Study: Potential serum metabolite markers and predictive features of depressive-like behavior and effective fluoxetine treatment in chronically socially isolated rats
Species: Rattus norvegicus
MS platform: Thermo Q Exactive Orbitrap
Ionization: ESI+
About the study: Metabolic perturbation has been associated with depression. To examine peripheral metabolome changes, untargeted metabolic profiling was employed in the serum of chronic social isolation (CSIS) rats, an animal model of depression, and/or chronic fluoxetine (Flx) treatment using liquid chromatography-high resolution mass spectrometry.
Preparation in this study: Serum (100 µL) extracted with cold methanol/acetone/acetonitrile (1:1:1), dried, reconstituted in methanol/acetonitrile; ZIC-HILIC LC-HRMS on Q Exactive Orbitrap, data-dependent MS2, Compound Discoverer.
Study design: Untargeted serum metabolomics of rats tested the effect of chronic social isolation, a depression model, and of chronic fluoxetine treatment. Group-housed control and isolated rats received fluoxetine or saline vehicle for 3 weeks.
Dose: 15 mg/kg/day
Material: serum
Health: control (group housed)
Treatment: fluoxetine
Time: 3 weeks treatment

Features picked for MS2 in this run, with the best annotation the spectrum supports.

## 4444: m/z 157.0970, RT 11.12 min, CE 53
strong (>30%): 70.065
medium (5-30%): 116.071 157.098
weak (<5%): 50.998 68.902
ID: Ion formula C7H13N2O2+; adduct and structure open. (p = 0.98).
Peak assignments: 157.098: C7H13N2O2+ precursor; 116.071: C5H10NO2+ (loss of C2H3N); 70.065: C4H8N+ (loss of C3H5NO2)

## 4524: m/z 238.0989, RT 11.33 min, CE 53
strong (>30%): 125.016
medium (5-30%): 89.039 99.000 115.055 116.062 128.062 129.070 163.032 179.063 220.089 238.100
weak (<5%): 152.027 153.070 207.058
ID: Putatively Ketamine (C13H16ClNO, [M+H]+): CNC1(c2ccccc2Cl)CCCCC1=O.
Peak assignments: 238.100: C13H17ClNO+ precursor; 163.032: C10H8Cl+ (loss of C3H9NO); 152.027: C8H7ClN+ (loss of C5H10O); 129.070: C10H9+; 128.062: C10H8+•; 125.016: C7H6Cl+ chlorobenzyl; 115.055: C9H7+; 99.000: C5H4Cl+; 89.039: C7H5+

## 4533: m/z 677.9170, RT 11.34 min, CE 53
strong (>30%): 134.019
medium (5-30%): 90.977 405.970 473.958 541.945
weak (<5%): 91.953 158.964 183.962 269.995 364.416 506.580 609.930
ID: Unassigned.

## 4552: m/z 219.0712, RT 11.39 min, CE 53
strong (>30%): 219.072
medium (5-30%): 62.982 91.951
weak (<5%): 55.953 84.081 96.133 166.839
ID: Unknown.

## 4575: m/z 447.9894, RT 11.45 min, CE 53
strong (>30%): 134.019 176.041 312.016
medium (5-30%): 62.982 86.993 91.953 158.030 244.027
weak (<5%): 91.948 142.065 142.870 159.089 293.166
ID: No confident match or formula.

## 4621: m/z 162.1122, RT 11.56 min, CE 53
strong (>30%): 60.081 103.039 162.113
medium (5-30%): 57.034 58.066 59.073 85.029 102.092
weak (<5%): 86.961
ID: Ion formula C7H16NO3+; adduct and structure open. (p = 1.00).
Peak assignments: 162.113: C7H16NO3+ precursor; 103.039: C4H7O3+ (loss of C3H9N); 102.092: C5H12NO+ (loss of C2H4O2); 85.029: C4H5O2+ (loss of C3H11NO); 60.081: C3H10N+; 58.066: C3H8N+; 57.034: C3H5O+

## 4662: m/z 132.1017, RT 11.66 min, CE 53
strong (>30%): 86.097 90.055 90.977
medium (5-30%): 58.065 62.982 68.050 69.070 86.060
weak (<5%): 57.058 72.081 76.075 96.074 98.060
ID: Likely formula C6H13NO2 ([M+H]+, ion C6H14NO2+). (p = 0.99).
Ranked candidates for C6H13NO2 [M+H]+: Isoleucine, CCC(C)C(N)C(=O)O 0.36; Leucine, CC(C)CC(N)C(=O)O 0.05; 2-(propan-2-ylamino)propanoic acid, CC(C)NC(C)C(=O)O 0.04; 2-(propylamino)propanoic acid, CCCNC(C)C(=O)O 0.04; none of these 0.51
Peak assignments: 90.055: C3H8NO2+ (loss of C3H6); 86.097: C5H12N+ (loss of CH2O2); 86.060: C4H8NO+ (loss of C2H6O); 69.070: C5H9+ (loss of CH5NO2); 68.050: C4H6N+ (loss of C2H8O2); 58.065: C3H8N+ (loss of C3H6O2)

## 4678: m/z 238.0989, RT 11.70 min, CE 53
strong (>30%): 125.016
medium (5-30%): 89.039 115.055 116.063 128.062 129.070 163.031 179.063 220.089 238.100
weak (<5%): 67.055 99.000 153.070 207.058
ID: Neutral formula C13H16ClNO ([M+H]+); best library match Ketamine, SMILES CNC1(c2ccccc2Cl)CCCCC1=O.
Peak assignments: 238.100: C13H17ClNO+ precursor; 163.031: C10H8Cl+ (loss of C3H9NO); 129.070: C10H9+; 128.062: C10H8+•; 125.016: C7H6Cl+ chlorobenzyl; 115.055: C9H7+; 99.000: C5H4Cl+; 89.039: C7H5+; 67.055: C5H7+
